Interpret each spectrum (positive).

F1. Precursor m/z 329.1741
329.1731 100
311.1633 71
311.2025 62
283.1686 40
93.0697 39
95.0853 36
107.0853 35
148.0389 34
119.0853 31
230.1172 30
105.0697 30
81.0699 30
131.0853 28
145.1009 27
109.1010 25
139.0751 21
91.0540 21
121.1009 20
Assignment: The ion is C20H25O4+. Estimated probability 0.99. RT 9.0 min.
Fragment ions: 329.1731: precursor; 311.1633: C20H23O3+ (H2O lost); 283.1686: C19H23O2+ (CH2O2 lost); 139.0751: C8H11O2+; 131.0853: C10H11+; 119.0853: C9H11+; 109.1010: C8H13+; 107.0853: C8H11+; 105.0697: C8H9+; 95.0853: C7H11+; 93.0697: C7H9+; 91.0540: C7H7+; 81.0699: C6H9+

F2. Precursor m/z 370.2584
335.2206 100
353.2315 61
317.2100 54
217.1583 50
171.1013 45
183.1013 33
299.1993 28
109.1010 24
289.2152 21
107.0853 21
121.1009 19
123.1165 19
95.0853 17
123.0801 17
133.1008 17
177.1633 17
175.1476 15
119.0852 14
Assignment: Ion C20H36NO5+, likely [M+NH4]+ of C20H32O5; structure open. Estimated probability 0.99. RT 9.0 min.
Fragment ions: 353.2315: C20H33O5+ (NH3 lost); 335.2206: C20H31O4+ (H2O + NH3 lost); 317.2100: C20H29O3+ (2 H2O + NH3 lost); 299.1993: C20H27O2+ (H9NO3 lost); 289.2152: C19H29O2+ (CH7NO3 lost); 183.1013: C10H15O3+; 177.1633: C13H21+; 175.1476: C13H19+; 171.1013: C9H15O3+; 123.1165: C9H15+; 123.0801: C8H11O+; 119.0852: C9H11+; 109.1010: C8H13+; 107.0853: C8H11+; 95.0853: C7H11+

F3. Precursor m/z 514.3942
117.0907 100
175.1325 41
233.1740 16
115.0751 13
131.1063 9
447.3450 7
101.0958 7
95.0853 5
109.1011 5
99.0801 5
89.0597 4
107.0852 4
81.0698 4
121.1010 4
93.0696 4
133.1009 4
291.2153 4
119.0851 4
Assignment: Ion C25H56NO9+, likely [M+NH4]+ of C25H52O9; structure open. Class: Organooxygen compounds. Estimated probability 0.94. RT 9.0 min.
Fragment ions: 233.1740: C12H25O4+; 175.1325: C9H19O3+; 131.1063: C7H15O2+; 117.0907: C6H13O2+; 115.0751: C6H11O2+; 109.1011: C8H13+; 107.0852: C8H11+; 101.0958: C6H13O+; 99.0801: C6H11O+; 95.0853: C7H11+; 89.0597: C4H9O2+; 81.0698: C6H9+

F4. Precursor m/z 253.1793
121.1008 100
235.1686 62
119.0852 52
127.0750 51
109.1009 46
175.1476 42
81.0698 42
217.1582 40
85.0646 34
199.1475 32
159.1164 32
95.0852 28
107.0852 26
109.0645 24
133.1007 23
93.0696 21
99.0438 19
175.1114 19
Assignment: The ion is C15H25O3+. Estimated probability 1.00. RT 9.0 min.
Fragment ions: 235.1686: C15H23O2+ (H2O lost); 217.1582: C15H21O+ (2 H2O lost); 199.1475: C15H19+ (3 H2O lost); 175.1476: C13H19+ (C2H6O3 lost); 175.1114: C12H15O+ (C3H10O2 lost); 159.1164: C12H15+ (C3H10O3 lost); 127.0750: C7H11O2+; 119.0852: C9H11+; 109.1009: C8H13+; 109.0645: C7H9O+; 107.0852: C8H11+; 99.0438: C5H7O2+; 95.0852: C7H11+; 93.0696: C7H9+; 85.0646: C5H9O+; 81.0698: C6H9+

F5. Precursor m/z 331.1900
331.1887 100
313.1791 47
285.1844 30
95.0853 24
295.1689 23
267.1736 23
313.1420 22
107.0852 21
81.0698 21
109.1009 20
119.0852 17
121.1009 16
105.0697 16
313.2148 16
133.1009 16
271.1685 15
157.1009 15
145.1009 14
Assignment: The ion is C20H27O4+. Estimated probability 1.00. RT 9.1 min.
Fragment ions: 331.1887: precursor; 313.1791: C20H25O3+ (H2O lost); 295.1689: C20H23O2+ (2 H2O lost); 285.1844: C19H25O2+ (CH2O2 lost); 271.1685: C18H23O2+ (C2H4O2 lost); 267.1736: C19H23O+ (CH2O2 + H2O lost); 157.1009: C12H13+; 119.0852: C9H11+; 109.1009: C8H13+; 107.0852: C8H11+; 105.0697: C8H9+; 95.0853: C7H11+; 81.0698: C6H9+

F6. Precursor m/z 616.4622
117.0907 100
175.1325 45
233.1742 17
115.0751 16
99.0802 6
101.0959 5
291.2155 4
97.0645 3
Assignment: [M+NH4]+ of C30H62O11: PPG (10), CC(O)COC(C)COC(C)COC(C)COC(C)COC(C)COC(C)COC(C)COC(C)COC(C)CO, or an isomer much like it. Estimated probability 0.95. RT 9.1 min.
Structure candidates for C30H62O11 [M+NH4]+, most likely first: 48% PPG (10), CC(O)COC(C)COC(C)COC(C)COC(C)COC(C)COC(C)COC(C)COC(C)COC(C)CO; 10% CC(O)COC(C)COC(C)COC(C)COC(C)COCC(C)OCC(C)OCC(C)OCC(C)OCC(C)O; 42% other
Fragment ions: 291.2155: C15H31O5+; 233.1742: C12H25O4+; 175.1325: C9H19O3+; 117.0907: C6H13O2+; 115.0751: C6H11O2+; 101.0959: C6H13O+; 99.0802: C6H11O+

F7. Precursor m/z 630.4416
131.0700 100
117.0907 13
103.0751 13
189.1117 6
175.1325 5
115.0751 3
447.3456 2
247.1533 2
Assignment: Ion C30H64NO12+, likely [M+NH4]+ of C30H60O12; structure open. Estimated probability 0.96. RT 9.1 min.
Structure candidates for C30H60O12 [M+NH4]+, most likely first: 9% CC(O)COC(C)COC(C)COC(C)COC(C)COC(C)COC(C)COC(C)COC(C)COC(C)C(=O)O (in silico); 6% CC(O)COC(C)COC(C)COC(C)COC(C)COC(C)COC(C)COC(C)COC(C)COCCC(=O)O; 85% other
Fragment ions: 189.1117: C9H17O4+; 175.1325: C9H19O3+; 131.0700: C6H11O3+; 117.0907: C6H13O2+; 103.0751: C5H11O2+

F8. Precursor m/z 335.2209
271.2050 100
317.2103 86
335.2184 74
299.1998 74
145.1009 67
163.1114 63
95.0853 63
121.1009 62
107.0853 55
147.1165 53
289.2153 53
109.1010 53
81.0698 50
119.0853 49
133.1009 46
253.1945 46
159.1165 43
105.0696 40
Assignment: [M+H]+ of C20H30O4; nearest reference C=CC1(C)CC(O)C2(CCC3C(C)(C(=O)O)CCCC3(C)C2=O)C1, or a close isomer. (Organic oxygen compounds / Organooxygen compounds). RT 9.1 min.
Fragment ions: 335.2184: precursor; 317.2103: C20H29O3+ (H2O lost); 299.1998: C20H27O2+ (2 H2O lost); 289.2153: C19H29O2+ (CH2O2 lost); 271.2050: C19H27O+ (CH2O2 + H2O lost); 253.1945: C19H25+ (CH6O4 lost); 163.1114: C11H15O+; 159.1165: C12H15+; 147.1165: C11H15+; 119.0853: C9H11+; 109.1010: C8H13+; 107.0853: C8H11+; 105.0696: C8H9+

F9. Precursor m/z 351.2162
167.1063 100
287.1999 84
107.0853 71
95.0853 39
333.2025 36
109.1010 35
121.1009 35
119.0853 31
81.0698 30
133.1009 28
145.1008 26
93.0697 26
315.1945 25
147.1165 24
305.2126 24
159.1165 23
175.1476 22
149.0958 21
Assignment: Ion C20H31O5+, likely [M+H]+ of C20H30O5; structure open. Estimated probability 0.93. RT 9.2 min.
Fragment ions: 315.1945: C20H27O3+ (2 H2O lost); 287.1999: C19H27O2+ (CH2O2 + H2O lost); 175.1476: C13H19+; 167.1063: C10H15O2+; 159.1165: C12H15+; 149.0958: C10H13O+; 147.1165: C11H15+; 119.0853: C9H11+; 109.1010: C8H13+; 107.0853: C8H11+; 95.0853: C7H11+; 93.0697: C7H9+; 81.0698: C6H9+

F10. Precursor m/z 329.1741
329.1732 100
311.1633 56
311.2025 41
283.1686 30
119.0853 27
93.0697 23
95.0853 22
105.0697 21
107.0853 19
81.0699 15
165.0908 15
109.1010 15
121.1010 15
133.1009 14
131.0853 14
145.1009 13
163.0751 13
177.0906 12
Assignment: The ion is C20H25O4+. Estimated probability 1.00. RT 9.2 min.
Fragment ions: 329.1732: precursor; 311.1633: C20H23O3+ (H2O lost); 283.1686: C19H23O2+ (CH2O2 lost); 177.0906: C11H13O2+; 165.0908: C10H13O2+; 163.0751: C10H11O2+; 131.0853: C10H11+; 119.0853: C9H11+; 109.1010: C8H13+; 107.0853: C8H11+; 105.0697: C8H9+; 95.0853: C7H11+; 93.0697: C7H9+; 81.0699: C6H9+

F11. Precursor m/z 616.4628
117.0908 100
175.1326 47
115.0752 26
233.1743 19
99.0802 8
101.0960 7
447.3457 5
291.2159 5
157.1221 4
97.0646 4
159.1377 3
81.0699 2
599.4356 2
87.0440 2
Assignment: [M+NH4]+ of C30H62O11: PPG (10), CC(O)COC(C)COC(C)COC(C)COC(C)COC(C)COC(C)COC(C)COC(C)COC(C)CO, or an isomer much like it. Class: Organooxygen compounds. Estimated probability 0.95. RT 9.2 min.
Structure candidates for C30H62O11 [M+NH4]+, most likely first: 48% PPG (10), CC(O)COC(C)COC(C)COC(C)COC(C)COC(C)COC(C)COC(C)COC(C)COC(C)CO; 10% CC(O)COC(C)COC(C)COC(C)COC(C)COCC(C)OCC(C)OCC(C)OCC(C)OCC(C)O; 42% other
Fragment ions: 291.2159: C15H31O5+; 233.1743: C12H25O4+; 175.1326: C9H19O3+; 157.1221: C9H17O2+; 117.0908: C6H13O2+; 115.0752: C6H11O2+; 101.0960: C6H13O+; 99.0802: C6H11O+; 97.0646: C6H9O+

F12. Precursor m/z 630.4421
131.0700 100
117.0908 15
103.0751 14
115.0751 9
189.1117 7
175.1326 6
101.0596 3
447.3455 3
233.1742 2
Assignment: Ion C30H64NO12+, likely [M+NH4]+ of C30H60O12; structure open. Estimated probability 0.96. RT 9.2 min.
Structure candidates for C30H60O12 [M+NH4]+, most likely first: 9% CC(O)COC(C)COC(C)COC(C)COC(C)COC(C)COC(C)COC(C)COC(C)COC(C)C(=O)O (in silico); 6% CC(O)COC(C)COC(C)COC(C)COC(C)COC(C)COC(C)COC(C)COC(C)COCCC(=O)O; 85% other
Fragment ions: 189.1117: C9H17O4+; 175.1326: C9H19O3+; 131.0700: C6H11O3+; 117.0908: C6H13O2+; 115.0751: C6H11O2+; 103.0751: C5H11O2+
